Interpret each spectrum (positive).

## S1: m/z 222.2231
[79.0539|0.055(C6H7+) 81.0719|0.169(C6H9+) 82.0731|0.074 91.0548|0.513(C7H7+) 93.0698|0.368(C7H9+) 105.0458|0.049 105.0669|0.259 107.0865|0.800(C8H11+) 109.1020|0.073(C8H13+) 121.1005|0.141(C9H13+) 131.0840|0.045 135.1194|0.075(C10H15+ loss of C5H13N) 149.1337|1.000(C11H17+ loss of C4H11N) 205.1931|0.154]
Interpretation: Ion formula C15H28N+; adduct and structure open. Retention time: 5.0 min.

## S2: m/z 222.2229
[79.0533|0.241(C6H7+) 81.0704|0.096(C6H9+) 91.0541|0.285(C7H7+) 93.0618|0.154 94.0264|0.058 95.0857|0.147(C7H11+) 104.0626|0.066 105.0474|0.078 105.0672|0.151 107.0868|0.848(C8H11+) 109.1014|0.240(C8H13+) 120.0960|0.082 123.1167|0.132(C9H15+ loss of C6H13N) 136.1212|0.073 149.1335|1.000(C11H17+ loss of C4H11N) 150.1375|0.118 158.9709|0.064 205.1976|0.355(C15H25+ loss of NH3) 206.2013|0.054 222.2247|0.051(C15H28N+ (precursor))]
Interpretation: Ion formula C15H28N+; adduct and structure open. Retention time: 5.0 min.

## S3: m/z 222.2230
[79.0541|0.150(C6H7+) 80.0573|0.061 81.0479|0.059 81.0673|0.024 82.0697|0.055 83.0851|0.046(C6H11+) 91.0552|0.213(C7H7+) 92.0600|0.052 93.0701|0.468(C7H9+) 97.0979|0.071 105.0401|0.037 105.0711|0.148(C8H9+) 107.0863|0.466(C8H11+) 110.1086|0.069 116.0629|0.063 119.0609|0.062 121.0995|0.221 123.0771|0.056 123.1197|0.068 135.0963|0.065 138.1404|0.064 147.0210|0.104 149.0907|0.085 149.1349|1.000(C11H17+ loss of C4H11N) 150.1410|0.062 205.1981|0.200(C15H25+ loss of NH3) 222.2240|0.178(C15H28N+ (precursor))]
Interpretation: Ion formula C15H28N+; adduct and structure open. Retention time: 5.0 min.

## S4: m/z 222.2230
[91.0554|0.286(C7H7+) 93.0528|0.055 93.0724|0.361 95.0863|0.233(C7H11+) 105.0445|0.198 107.0873|0.289(C8H11+) 109.0658|0.052 109.1017|0.067(C8H13+) 118.0426|0.062 118.0691|0.050 119.0819|0.063 121.1010|0.080(C9H13+) 123.1174|0.129(C9H15+ loss of C6H13N) 135.1173|0.180(C10H15+ loss of C5H13N) 149.0228|0.092 149.1326|1.000(C11H17+ loss of C4H11N) 205.1965|0.490(C15H25+ loss of NH3)]
Interpretation: Ion formula C15H28N+; adduct and structure open. Retention time: 5.0 min.

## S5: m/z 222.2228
[77.0405|0.154(C6H5+) 79.0551|0.246(C6H7+) 81.0707|0.219(C6H9+) 91.0569|0.136 93.0700|0.056(C7H9+) 94.0728|0.026 105.0435|0.139 105.0712|0.044(C8H9+) 106.0760|0.052 107.0846|0.203(C8H11+) 108.0878|0.087 109.1010|0.088(C8H13+) 119.0826|0.043 120.0656|0.063 120.0925|0.045 121.1007|0.386(C9H13+) 135.1147|0.056 148.9455|0.072 149.1347|1.000(C11H17+ loss of C4H11N) 150.1410|0.044 199.9069|0.041 205.1964|0.059(C15H25+ loss of NH3)]
Interpretation: Ion formula C15H28N+; adduct and structure open. Retention time: 5.0 min.

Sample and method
Mass spectrometer: Maxis II HD
This injection: material: eicosanoid lipid standards; run type: standard
Dataset: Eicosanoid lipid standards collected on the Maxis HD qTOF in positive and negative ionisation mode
